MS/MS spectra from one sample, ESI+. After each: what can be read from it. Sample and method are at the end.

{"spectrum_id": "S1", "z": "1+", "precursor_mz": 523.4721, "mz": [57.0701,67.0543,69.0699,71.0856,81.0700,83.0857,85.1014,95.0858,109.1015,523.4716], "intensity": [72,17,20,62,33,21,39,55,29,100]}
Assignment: Likely formula C33H64O5 ([M+H-H2O]+, ion C33H63O4+). Likely class: Glycerolipids. Confidence 0.94. It comes off at 3 s.
Annotated peaks: 57.0701 = C4H9+ | 67.0543 = C5H7+ | 69.0699 = C5H9+ | 71.0856 = C5H11+ | 81.0700 = C6H9+ | 83.0857 = C6H11+ | 85.1014 = C6H13+ | 95.0858 = C7H11+ | 109.1015 = C8H13+ | 523.4716 = C33H63O4+ precursor

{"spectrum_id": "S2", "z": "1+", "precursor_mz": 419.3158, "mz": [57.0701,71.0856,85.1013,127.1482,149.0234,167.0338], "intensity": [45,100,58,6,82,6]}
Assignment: The ion is C26H43O4+. Likely class: Benzene and substituted derivatives. Confidence 1.00. It comes off at 4 s.
Annotated peaks: 57.0701 = C4H9+ | 71.0856 = C5H11+ | 85.1013 = C6H13+ | 127.1482 = C9H19+ | 149.0234 = C8H5O3+ | 167.0338 = C8H7O4+

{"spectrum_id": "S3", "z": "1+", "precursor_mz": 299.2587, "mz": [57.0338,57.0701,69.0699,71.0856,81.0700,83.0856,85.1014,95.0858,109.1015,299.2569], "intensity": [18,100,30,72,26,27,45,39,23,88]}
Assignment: The ion is C18H35O3+. Confidence 1.00. It comes off at 4 s.
Annotated peaks: 57.0338 = C3H5O+ | 57.0701 = C4H9+ | 69.0699 = C5H9+ | 71.0856 = C5H11+ | 81.0700 = C6H9+ | 83.0856 = C6H11+ | 85.1014 = C6H13+ | 95.0858 = C7H11+ | 109.1015 = C8H13+ | 299.2569 = C18H35O3+ precursor

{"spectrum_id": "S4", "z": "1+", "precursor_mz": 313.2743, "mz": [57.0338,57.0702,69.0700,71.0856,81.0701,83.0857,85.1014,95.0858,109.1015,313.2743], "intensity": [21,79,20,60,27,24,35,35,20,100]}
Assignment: The ion is C19H37O3+. Likely class: Glycerolipids. Confidence 1.00. It comes off at 5 s.
Annotated peaks: 57.0338 = C3H5O+ | 57.0702 = C4H9+ | 69.0700 = C5H9+ | 71.0856 = C5H11+ | 81.0701 = C6H9+ | 83.0857 = C6H11+ | 85.1014 = C6H13+ | 95.0858 = C7H11+ | 109.1015 = C8H13+ | 313.2743 = C19H37O3+ precursor

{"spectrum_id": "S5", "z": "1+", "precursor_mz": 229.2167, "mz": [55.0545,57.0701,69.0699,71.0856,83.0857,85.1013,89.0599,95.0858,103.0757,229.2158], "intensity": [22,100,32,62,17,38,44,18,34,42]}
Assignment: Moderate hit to Myristic acid, CCCCCCCCCCCCCC(=O)O; C14H28O2 as [M+H]+. The formula is firmer than the structure. Alternative with the same formula: FA 14:0. It comes off at 5 s.
Annotated peaks: 55.0545 = C4H7+ | 57.0701 = C4H9+ | 69.0699 = C5H9+ | 71.0856 = C5H11+ | 83.0857 = C6H11+ | 85.1013 = C6H13+ | 95.0858 = C7H11+ | 103.0757 = C5H11O2+ | 229.2158 = C14H29O2+ precursor

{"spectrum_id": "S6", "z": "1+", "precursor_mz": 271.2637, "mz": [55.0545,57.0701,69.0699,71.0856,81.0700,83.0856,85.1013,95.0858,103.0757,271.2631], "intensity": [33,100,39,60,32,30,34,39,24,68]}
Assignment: Likely formula C17H34O2 ([M+H]+, ion C17H35O2+). Confidence 0.98. It comes off at 6 s.
Candidates for C17H34O2 [M+H]+, with the chance of each: 38% Methyl hexadecanoate, CCCCCCCCCCCCCCCC(=O)OC | 62% none of these
Annotated peaks: 55.0545 = C4H7+ | 57.0701 = C4H9+ | 69.0699 = C5H9+ | 71.0856 = C5H11+ | 81.0700 = C6H9+ | 83.0856 = C6H11+ | 85.1013 = C6H13+ | 95.0858 = C7H11+ | 103.0757 = C5H11O2+ | 271.2631 = C17H35O2+ precursor

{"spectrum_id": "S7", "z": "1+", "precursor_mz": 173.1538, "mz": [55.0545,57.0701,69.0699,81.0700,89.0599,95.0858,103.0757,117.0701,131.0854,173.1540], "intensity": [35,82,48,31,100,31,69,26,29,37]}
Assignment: The ion is C10H21O2+. Confidence 1.00. It comes off at 7 s.
Annotated peaks: 55.0545 = C4H7+ | 57.0701 = C4H9+ | 69.0699 = C5H9+ | 81.0700 = C6H9+ (C4H12O2 lost) | 95.0858 = C7H11+ (C3H10O2 lost) | 103.0757 = C5H11O2+ (C5H10 lost) | 173.1540 = C10H21O2+ precursor

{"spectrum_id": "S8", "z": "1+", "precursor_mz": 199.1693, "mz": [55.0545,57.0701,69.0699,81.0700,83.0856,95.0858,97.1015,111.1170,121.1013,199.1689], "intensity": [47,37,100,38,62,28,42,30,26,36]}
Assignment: Likely formula C12H22O2 ([M+H]+, ion C12H23O2+). Confidence 0.94. It comes off at 7 s.
Candidates for C12H22O2 [M+H]+, with the chance of each: 6% 5-Dodecanolide, CCCCCCCC1CCCC(=O)O1 | 4% oct-7-enyl 2-methylpropanoate, C=CCCCCCCOC(=O)C(C)C | 90% none of these
Annotated peaks: 55.0545 = C4H7+ | 57.0701 = C4H9+ | 69.0699 = C5H9+ | 81.0700 = C6H9+ | 83.0856 = C6H11+ | 95.0858 = C7H11+ | 97.1015 = C7H13+ | 111.1170 = C8H15+ (C4H8O2 lost) | 199.1689 = C12H23O2+ precursor

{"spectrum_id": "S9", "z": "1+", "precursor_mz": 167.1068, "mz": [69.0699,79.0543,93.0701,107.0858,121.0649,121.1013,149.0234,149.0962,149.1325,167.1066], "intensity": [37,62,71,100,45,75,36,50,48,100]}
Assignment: The ion is C10H15O2+. Confidence 0.98. It comes off at 8 s.
Annotated peaks: 69.0699 = C5H9+ (C5H6O2 lost) | 79.0543 = C6H7+ (C4H8O2 lost) | 93.0701 = C7H9+ (C3H6O2 lost) | 107.0858 = C8H11+ (C2H4O2 lost) | 121.0649 = C8H9O+ (C2H6O lost) | 149.0962 = C10H13O+ (H2O lost) | 167.1066 = C10H15O2+ precursor

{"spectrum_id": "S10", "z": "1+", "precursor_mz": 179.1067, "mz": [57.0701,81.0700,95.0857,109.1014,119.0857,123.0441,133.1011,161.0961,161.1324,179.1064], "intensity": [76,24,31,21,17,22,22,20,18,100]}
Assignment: The ion is C11H15O2+. Possibly formed in the source. Confidence 1.00. It comes off at 8 s.
Annotated peaks: 57.0701 = C4H9+ | 81.0700 = C6H9+ (C5H6O2 lost) | 95.0857 = C7H11+ (C4H4O2 lost) | 109.1014 = C8H13+ (C3H2O2 lost) | 119.0857 = C9H11+ (C2H4O2 lost) | 123.0441 = C7H7O2+ (C4H8 lost) | 133.1011 = C10H13+ (CH2O2 lost) | 161.0961 = C11H13O+ (H2O lost) | 179.1064 = C11H15O2+ precursor

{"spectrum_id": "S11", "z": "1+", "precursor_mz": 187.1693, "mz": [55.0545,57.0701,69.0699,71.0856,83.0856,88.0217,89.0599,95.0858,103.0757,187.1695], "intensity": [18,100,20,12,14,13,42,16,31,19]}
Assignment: Likely formula C11H22O2 ([M+H]+, ion C11H23O2+). Confidence 0.97. It comes off at 8 s.
Candidates for C11H22O2 [M+H]+, with the chance of each: 16% Methyl decanoate, CCCCCCCCCC(=O)OC | 10% Undecanoic acid, CCCCCCCCCCC(=O)O | 74% none of these
Annotated peaks: 55.0545 = C4H7+ | 57.0701 = C4H9+ | 69.0699 = C5H9+ | 71.0856 = C5H11+ | 83.0856 = C6H11+ | 95.0858 = C7H11+ (C4H12O2 lost) | 103.0757 = C5H11O2+ (C6H12 lost) | 187.1695 = C11H23O2+ precursor

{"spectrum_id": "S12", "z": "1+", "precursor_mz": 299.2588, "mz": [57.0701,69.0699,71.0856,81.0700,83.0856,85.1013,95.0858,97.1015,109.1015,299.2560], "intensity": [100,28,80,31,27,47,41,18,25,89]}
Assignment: Unknown. It comes off at 11 s.

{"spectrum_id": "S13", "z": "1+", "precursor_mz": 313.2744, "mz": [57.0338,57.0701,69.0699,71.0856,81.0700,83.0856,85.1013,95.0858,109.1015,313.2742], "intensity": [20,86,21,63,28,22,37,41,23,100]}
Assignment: The ion is C19H37O3+. Likely class: Glycerolipids. Confidence 1.00. It comes off at 11 s.
Annotated peaks: 57.0338 = C3H5O+ | 57.0701 = C4H9+ | 69.0699 = C5H9+ | 71.0856 = C5H11+ | 81.0700 = C6H9+ | 83.0856 = C6H11+ | 85.1013 = C6H13+ | 95.0858 = C7H11+ | 109.1015 = C8H13+ | 313.2742 = C19H37O3+ precursor

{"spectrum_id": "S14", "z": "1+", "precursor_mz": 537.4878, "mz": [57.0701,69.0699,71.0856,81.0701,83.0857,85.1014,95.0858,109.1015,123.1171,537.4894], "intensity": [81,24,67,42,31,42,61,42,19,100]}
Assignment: Best ion formula, uncertain: C34H65O4+. It comes off at 12 s.
Annotated peaks: 57.0701 = C4H9+ | 69.0699 = C5H9+ | 71.0856 = C5H11+ | 81.0701 = C6H9+ | 83.0857 = C6H11+ | 85.1014 = C6H13+ | 95.0858 = C7H11+ | 109.1015 = C8H13+ | 537.4894 = C34H65O4+ precursor

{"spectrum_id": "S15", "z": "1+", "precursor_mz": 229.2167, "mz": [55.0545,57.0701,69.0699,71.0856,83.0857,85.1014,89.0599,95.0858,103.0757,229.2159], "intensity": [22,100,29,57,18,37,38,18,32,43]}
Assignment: Formula C14H28O2, ion [M+H]+. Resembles Myristic acid (CCCCCCCCCCCCCC(=O)O) but not peak for peak; possibly an isomer. Shorthand FA 14:0. The spectrum does not separate it from FA 14:0. It comes off at 12 s.
Annotated peaks: 55.0545 = C4H7+ | 57.0701 = C4H9+ | 69.0699 = C5H9+ | 71.0856 = C5H11+ | 83.0857 = C6H11+ | 85.1014 = C6H13+ | 95.0858 = C7H11+ | 103.0757 = C5H11O2+ | 229.2159 = C14H29O2+ precursor

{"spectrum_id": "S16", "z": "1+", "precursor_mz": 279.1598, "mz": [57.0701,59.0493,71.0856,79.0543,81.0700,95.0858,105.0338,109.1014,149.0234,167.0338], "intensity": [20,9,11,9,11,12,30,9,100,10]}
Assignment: Likely formula C16H22O4 ([M+H]+, ion C16H23O4+). Likely class: Benzene and substituted derivatives. Confidence 0.99. It comes off at 12 s.
Annotated peaks: 57.0701 = C4H9+ | 59.0493 = C3H7O+ | 71.0856 = C5H11+ | 79.0543 = C6H7+ | 81.0700 = C6H9+ | 95.0858 = C7H11+ | 105.0338 = C7H5O+ | 109.1014 = C8H13+ | 149.0234 = C8H5O3+ | 167.0338 = C8H7O4+

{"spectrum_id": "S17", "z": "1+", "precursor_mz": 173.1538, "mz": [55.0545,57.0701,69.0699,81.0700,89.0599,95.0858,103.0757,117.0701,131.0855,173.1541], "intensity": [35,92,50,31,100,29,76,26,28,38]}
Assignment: The ion is C10H21O2+. Confidence 1.00. It comes off at 13 s.
Annotated peaks: 55.0545 = C4H7+ | 57.0701 = C4H9+ | 69.0699 = C5H9+ | 81.0700 = C6H9+ (C4H12O2 lost) | 95.0858 = C7H11+ (C3H10O2 lost) | 103.0757 = C5H11O2+ (C5H10 lost) | 173.1541 = C10H21O2+ precursor

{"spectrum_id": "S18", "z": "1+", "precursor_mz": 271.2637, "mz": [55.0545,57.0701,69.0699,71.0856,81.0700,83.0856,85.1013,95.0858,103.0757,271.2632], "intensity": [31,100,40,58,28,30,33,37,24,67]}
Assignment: Likely formula C17H34O2 ([M+H]+, ion C17H35O2+). Likely class: Fatty Acyls. Confidence 0.98. It comes off at 13 s.
Candidates for C17H34O2 [M+H]+, with the chance of each: 38% Methyl hexadecanoate, CCCCCCCCCCCCCCCC(=O)OC | 62% none of these
Annotated peaks: 55.0545 = C4H7+ | 57.0701 = C4H9+ | 69.0699 = C5H9+ | 71.0856 = C5H11+ | 81.0700 = C6H9+ | 83.0856 = C6H11+ | 85.1013 = C6H13+ | 95.0858 = C7H11+ | 103.0757 = C5H11O2+ | 271.2632 = C17H35O2+ precursor

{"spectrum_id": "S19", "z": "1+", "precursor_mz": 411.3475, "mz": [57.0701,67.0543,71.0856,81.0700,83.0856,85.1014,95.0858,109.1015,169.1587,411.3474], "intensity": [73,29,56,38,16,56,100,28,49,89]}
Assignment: The ion is C25H47O4+. Confidence 0.93. It comes off at 13 s.
Annotated peaks: 57.0701 = C4H9+ | 67.0543 = C5H7+ | 71.0856 = C5H11+ | 81.0700 = C6H9+ | 83.0856 = C6H11+ | 85.1014 = C6H13+ | 95.0858 = C7H11+ | 109.1015 = C8H13+ | 169.1587 = C11H21O+ | 411.3474 = C25H47O4+ precursor

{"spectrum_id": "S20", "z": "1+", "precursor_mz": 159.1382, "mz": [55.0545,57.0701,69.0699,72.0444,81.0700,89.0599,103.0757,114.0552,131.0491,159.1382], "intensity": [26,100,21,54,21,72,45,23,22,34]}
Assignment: Likely formula C9H18O2 ([M+H]+, ion C9H19O2+). Confidence 0.99. It comes off at 13 s.
Candidates for C9H18O2 [M+H]+, with the chance of each: 11% Perlargonic acid, CCCCCCCCC(=O)O | 9% 7-methyloctanoic acid, CC(C)CCCCCC(=O)O | 4% 4-Methyl-octanoic Acid, CCCCC(C)CCC(=O)O | 76% none of these
Annotated peaks: 55.0545 = C4H7+ | 57.0701 = C4H9+ | 69.0699 = C5H9+ (C4H10O2 lost) | 81.0700 = C6H9+ (C3H10O2 lost) | 103.0757 = C5H11O2+ (C4H8 lost) | 159.1382 = C9H19O2+ precursor

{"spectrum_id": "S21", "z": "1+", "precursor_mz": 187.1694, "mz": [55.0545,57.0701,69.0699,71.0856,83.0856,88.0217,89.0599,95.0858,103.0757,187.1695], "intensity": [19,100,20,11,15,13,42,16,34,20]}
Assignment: Likely formula C11H22O2 ([M+H]+, ion C11H23O2+). Confidence 0.97. It comes off at 14 s.
Candidates for C11H22O2 [M+H]+, with the chance of each: 16% Methyl decanoate, CCCCCCCCCC(=O)OC | 10% Undecanoic acid, CCCCCCCCCCC(=O)O | 74% none of these
Annotated peaks: 55.0545 = C4H7+ | 57.0701 = C4H9+ | 69.0699 = C5H9+ | 71.0856 = C5H11+ | 83.0856 = C6H11+ | 95.0858 = C7H11+ (C4H12O2 lost) | 103.0757 = C5H11O2+ (C6H12 lost) | 187.1695 = C11H23O2+ precursor

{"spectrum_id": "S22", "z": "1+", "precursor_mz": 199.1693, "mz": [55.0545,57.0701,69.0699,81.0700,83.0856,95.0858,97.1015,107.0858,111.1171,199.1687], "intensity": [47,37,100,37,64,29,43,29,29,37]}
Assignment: Likely formula C12H22O2 ([M+H]+, ion C12H23O2+). Confidence 0.89. It comes off at 14 s.
Annotated peaks: 55.0545 = C4H7+ | 57.0701 = C4H9+ | 69.0699 = C5H9+ | 81.0700 = C6H9+ | 83.0856 = C6H11+ | 95.0858 = C7H11+ | 97.1015 = C7H13+ | 107.0858 = C8H11+ (C4H12O2 lost) | 111.1171 = C8H15+ (C4H8O2 lost) | 199.1687 = C12H23O2+ precursor

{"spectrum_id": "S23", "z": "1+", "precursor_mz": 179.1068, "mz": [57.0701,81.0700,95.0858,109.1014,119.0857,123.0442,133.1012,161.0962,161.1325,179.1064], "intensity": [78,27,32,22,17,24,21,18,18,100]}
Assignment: The ion is C11H15O2+. Possibly formed in the source. Confidence 1.00. It comes off at 15 s.
Annotated peaks: 57.0701 = C4H9+ | 81.0700 = C6H9+ (C5H6O2 lost) | 95.0858 = C7H11+ (C4H4O2 lost) | 109.1014 = C8H13+ (C3H2O2 lost) | 119.0857 = C9H11+ (C2H4O2 lost) | 123.0442 = C7H7O2+ (C4H8 lost) | 133.1012 = C10H13+ (CH2O2 lost) | 161.0962 = C11H13O+ (H2O lost) | 179.1064 = C11H15O2+ precursor

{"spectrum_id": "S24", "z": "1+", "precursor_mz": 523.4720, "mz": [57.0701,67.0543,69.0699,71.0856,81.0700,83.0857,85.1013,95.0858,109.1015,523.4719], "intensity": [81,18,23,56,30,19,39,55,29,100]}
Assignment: Likely formula C33H64O5 ([M+H-H2O]+, ion C33H63O4+). Likely class: Glycerolipids. Confidence 0.94. It comes off at 16 s.
Annotated peaks: 57.0701 = C4H9+ | 67.0543 = C5H7+ | 69.0699 = C5H9+ | 71.0856 = C5H11+ | 81.0700 = C6H9+ | 83.0857 = C6H11+ | 85.1013 = C6H13+ | 95.0858 = C7H11+ | 109.1015 = C8H13+ | 523.4719 = C33H63O4+ precursor

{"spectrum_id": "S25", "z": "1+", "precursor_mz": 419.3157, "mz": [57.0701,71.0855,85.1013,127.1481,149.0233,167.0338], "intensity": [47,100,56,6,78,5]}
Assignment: The ion is C26H43O4+. Likely class: Benzene and substituted derivatives. Confidence 1.00. It comes off at 17 s.
Annotated peaks: 57.0701 = C4H9+ | 71.0855 = C5H11+ | 85.1013 = C6H13+ | 127.1481 = C9H19+ | 149.0233 = C8H5O3+ | 167.0338 = C8H7O4+

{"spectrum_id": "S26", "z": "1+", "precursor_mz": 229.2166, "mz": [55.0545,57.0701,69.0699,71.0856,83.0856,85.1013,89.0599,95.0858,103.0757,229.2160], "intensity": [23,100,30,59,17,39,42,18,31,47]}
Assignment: Formula C14H28O2, ion [M+H]+. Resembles Myristic acid (C(=O)(O)CCCCCCCCCCCCC) but not peak for peak; possibly an isomer. The isomer FA 14:0 fits about as well. It comes off at 18 s.
Annotated peaks: 55.0545 = C4H7+ | 57.0701 = C4H9+ | 69.0699 = C5H9+ | 71.0856 = C5H11+ | 83.0856 = C6H11+ | 85.1013 = C6H13+ | 95.0858 = C7H11+ | 103.0757 = C5H11O2+ | 229.2160 = C14H29O2+ precursor

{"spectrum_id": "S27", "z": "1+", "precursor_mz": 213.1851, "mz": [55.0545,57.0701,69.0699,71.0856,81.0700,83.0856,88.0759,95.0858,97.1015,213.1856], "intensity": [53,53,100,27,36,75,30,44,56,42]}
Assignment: The ion is C13H25O2+. Confidence 1.00. It comes off at 18 s.
Candidates, with the chance of each: 4% 13-Hydroxytridecanoic acid, O=C(O)CCCCCCCCCCCCO as [M+H-H2O]+ | 4% delta-Tridecalactone, CCCCCCCCC1CCCC(=O)O1 as [M+H]+ | 3% 8-hydroxytridecanoic acid, CCCCCC(O)CCCCCCC(=O)O as [M+H-H2O]+ | 89% none of these
Annotated peaks: 55.0545 = C4H7+ | 57.0701 = C4H9+ | 69.0699 = C5H9+ | 71.0856 = C5H11+ | 81.0700 = C6H9+ | 83.0856 = C6H11+ | 95.0858 = C7H11+ | 97.1015 = C7H13+ | 213.1856 = C13H25O2+ precursor

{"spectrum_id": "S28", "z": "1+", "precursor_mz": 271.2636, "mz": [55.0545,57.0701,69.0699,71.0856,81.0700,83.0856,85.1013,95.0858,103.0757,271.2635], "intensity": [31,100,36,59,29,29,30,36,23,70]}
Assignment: Likely formula C17H34O2 ([M+H]+, ion C17H35O2+). Likely class: Fatty Acyls. Confidence 0.98. It comes off at 19 s.
Candidates for C17H34O2 [M+H]+, with the chance of each: 38% Methyl hexadecanoate, CCCCCCCCCCCCCCCC(=O)OC | 62% none of these
Annotated peaks: 55.0545 = C4H7+ | 57.0701 = C4H9+ | 69.0699 = C5H9+ | 71.0856 = C5H11+ | 81.0700 = C6H9+ | 83.0856 = C6H11+ | 85.1013 = C6H13+ | 95.0858 = C7H11+ | 103.0757 = C5H11O2+ | 271.2635 = C17H35O2+ precursor

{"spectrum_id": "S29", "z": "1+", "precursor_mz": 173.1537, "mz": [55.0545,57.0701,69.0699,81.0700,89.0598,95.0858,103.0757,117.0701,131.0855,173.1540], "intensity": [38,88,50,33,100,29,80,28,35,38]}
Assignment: The ion is C10H21O2+. Confidence 1.00. It comes off at 19 s.
Annotated peaks: 55.0545 = C4H7+ | 57.0701 = C4H9+ | 69.0699 = C5H9+ | 81.0700 = C6H9+ (C4H12O2 lost) | 95.0858 = C7H11+ (C3H10O2 lost) | 103.0757 = C5H11O2+ (C5H10 lost) | 173.1540 = C10H21O2+ precursor

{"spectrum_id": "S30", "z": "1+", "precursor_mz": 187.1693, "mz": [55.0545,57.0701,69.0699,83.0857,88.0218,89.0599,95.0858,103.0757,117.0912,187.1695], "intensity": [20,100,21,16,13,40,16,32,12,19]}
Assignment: Likely formula C11H22O2 ([M+H]+, ion C11H23O2+). Confidence 0.97. It comes off at 20 s.
Candidates for C11H22O2 [M+H]+, with the chance of each: 16% Methyl decanoate, CCCCCCCCCC(=O)OC | 10% Undecanoic acid, CCCCCCCCCCC(=O)O | 74% none of these
Annotated peaks: 55.0545 = C4H7+ | 57.0701 = C4H9+ | 69.0699 = C5H9+ | 83.0857 = C6H11+ | 95.0858 = C7H11+ (C4H12O2 lost) | 103.0757 = C5H11O2+ (C6H12 lost) | 117.0912 = C6H13O2+ (C5H10 lost) | 187.1695 = C11H23O2+ precursor

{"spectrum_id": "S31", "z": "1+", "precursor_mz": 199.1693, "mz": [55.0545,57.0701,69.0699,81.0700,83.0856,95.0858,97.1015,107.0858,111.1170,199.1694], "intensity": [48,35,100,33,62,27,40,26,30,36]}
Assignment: Likely formula C12H22O2 ([M+H]+, ion C12H23O2+). Confidence 0.95. It comes off at 20 s.
Candidates for C12H22O2 [M+H]+, with the chance of each: 6% 5-Dodecanolide, CCCCCCCC1CCCC(=O)O1 | 4% oct-7-enyl 2-methylpropanoate, C=CCCCCCCOC(=O)C(C)C | 90% none of these
Annotated peaks: 55.0545 = C4H7+ | 57.0701 = C4H9+ | 69.0699 = C5H9+ | 81.0700 = C6H9+ | 83.0856 = C6H11+ | 95.0858 = C7H11+ | 97.1015 = C7H13+ | 107.0858 = C8H11+ (C4H12O2 lost) | 111.1170 = C8H15+ (C4H8O2 lost) | 199.1694 = C12H23O2+ precursor

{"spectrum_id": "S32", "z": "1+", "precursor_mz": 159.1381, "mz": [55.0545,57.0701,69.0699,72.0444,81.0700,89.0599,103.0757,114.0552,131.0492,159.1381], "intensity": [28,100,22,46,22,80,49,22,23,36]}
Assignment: Likely formula C9H18O2 ([M+H]+, ion C9H19O2+). Confidence 0.99. It comes off at 21 s.
Candidates for C9H18O2 [M+H]+, with the chance of each: 11% Perlargonic acid, CCCCCCCCC(=O)O | 9% 7-methyloctanoic acid, CC(C)CCCCCC(=O)O | 4% 4-Methyl-octanoic Acid, CCCCC(C)CCC(=O)O | 76% none of these
Annotated peaks: 55.0545 = C4H7+ | 57.0701 = C4H9+ | 69.0699 = C5H9+ (C4H10O2 lost) | 81.0700 = C6H9+ (C3H10O2 lost) | 103.0757 = C5H11O2+ (C4H8 lost) | 159.1381 = C9H19O2+ precursor

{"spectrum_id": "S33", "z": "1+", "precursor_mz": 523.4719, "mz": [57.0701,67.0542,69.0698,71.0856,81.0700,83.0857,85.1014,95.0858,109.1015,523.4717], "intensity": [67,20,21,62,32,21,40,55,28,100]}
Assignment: Likely formula C33H64O5 ([M+H-H2O]+, ion C33H63O4+). Likely class: Glycerolipids. Confidence 0.94. It comes off at 22 s.
Annotated peaks: 57.0701 = C4H9+ | 67.0542 = C5H7+ | 69.0698 = C5H9+ | 71.0856 = C5H11+ | 81.0700 = C6H9+ | 83.0857 = C6H11+ | 85.1014 = C6H13+ | 95.0858 = C7H11+ | 109.1015 = C8H13+ | 523.4717 = C33H63O4+ precursor

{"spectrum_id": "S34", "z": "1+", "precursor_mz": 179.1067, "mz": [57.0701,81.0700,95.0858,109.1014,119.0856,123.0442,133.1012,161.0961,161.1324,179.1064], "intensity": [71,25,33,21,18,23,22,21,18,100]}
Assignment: The ion is C11H15O2+. Possibly formed in the source. Confidence 1.00. It comes off at 22 s.
Annotated peaks: 57.0701 = C4H9+ | 81.0700 = C6H9+ (C5H6O2 lost) | 95.0858 = C7H11+ (C4H4O2 lost) | 109.1014 = C8H13+ (C3H2O2 lost) | 119.0856 = C9H11+ (C2H4O2 lost) | 123.0442 = C7H7O2+ (C4H8 lost) | 133.1012 = C10H13+ (CH2O2 lost) | 161.0961 = C11H13O+ (H2O lost) | 179.1064 = C11H15O2+ precursor

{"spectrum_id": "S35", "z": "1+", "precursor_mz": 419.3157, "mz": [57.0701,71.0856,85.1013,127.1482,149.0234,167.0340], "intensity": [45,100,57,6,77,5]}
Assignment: The ion is C26H43O4+. Confidence 1.00. It comes off at 23 s.
Annotated peaks: 57.0701 = C4H9+ | 71.0856 = C5H11+ | 85.1013 = C6H13+ | 127.1482 = C9H19+ | 149.0234 = C8H5O3+ | 167.0340 = C8H7O4+

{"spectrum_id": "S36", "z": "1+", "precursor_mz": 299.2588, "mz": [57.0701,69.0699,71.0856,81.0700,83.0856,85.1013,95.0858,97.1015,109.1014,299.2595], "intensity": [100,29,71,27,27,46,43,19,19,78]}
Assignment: The ion is C18H35O3+. Confidence 1.00. It comes off at 23 s.
Annotated peaks: 57.0701 = C4H9+ | 69.0699 = C5H9+ | 71.0856 = C5H11+ | 81.0700 = C6H9+ | 83.0856 = C6H11+ | 85.1013 = C6H13+ | 95.0858 = C7H11+ | 97.1015 = C7H13+ | 109.1014 = C8H13+ | 299.2595 = C18H35O3+ precursor

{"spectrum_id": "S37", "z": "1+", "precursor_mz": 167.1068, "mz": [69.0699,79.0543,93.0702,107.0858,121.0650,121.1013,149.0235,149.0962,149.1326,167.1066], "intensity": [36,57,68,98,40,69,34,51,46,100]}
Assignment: The ion is C10H15O2+. Confidence 0.98. It comes off at 23 s.
Annotated peaks: 69.0699 = C5H9+ (C5H6O2 lost) | 79.0543 = C6H7+ (C4H8O2 lost) | 93.0702 = C7H9+ (C3H6O2 lost) | 107.0858 = C8H11+ (C2H4O2 lost) | 121.0650 = C8H9O+ (C2H6O lost) | 149.0962 = C10H13O+ (H2O lost) | 167.1066 = C10H15O2+ precursor

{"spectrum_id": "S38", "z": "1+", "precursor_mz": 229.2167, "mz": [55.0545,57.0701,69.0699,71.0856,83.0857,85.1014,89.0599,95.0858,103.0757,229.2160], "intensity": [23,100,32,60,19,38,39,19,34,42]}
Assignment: Level 3: C14H28O2 | [M+H]+ | Myristic acid or isomer | CCCCCCCCCCCCCC(=O)O Ambiguous: FA 14:0 fits too. It comes off at 24 s.
Annotated peaks: 55.0545 = C4H7+ | 57.0701 = C4H9+ | 69.0699 = C5H9+ | 71.0856 = C5H11+ | 83.0857 = C6H11+ | 85.1014 = C6H13+ | 95.0858 = C7H11+ | 103.0757 = C5H11O2+ | 229.2160 = C14H29O2+ precursor

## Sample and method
MS platform: Q Exactive
Study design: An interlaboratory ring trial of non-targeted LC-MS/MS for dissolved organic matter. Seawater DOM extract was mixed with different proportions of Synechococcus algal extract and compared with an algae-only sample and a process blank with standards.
Run type: pooled QC
Method: positive mode, Q Exactive, MS2 DDA
Study: DOM LCMS Interlab Ring Trial - Lab 2
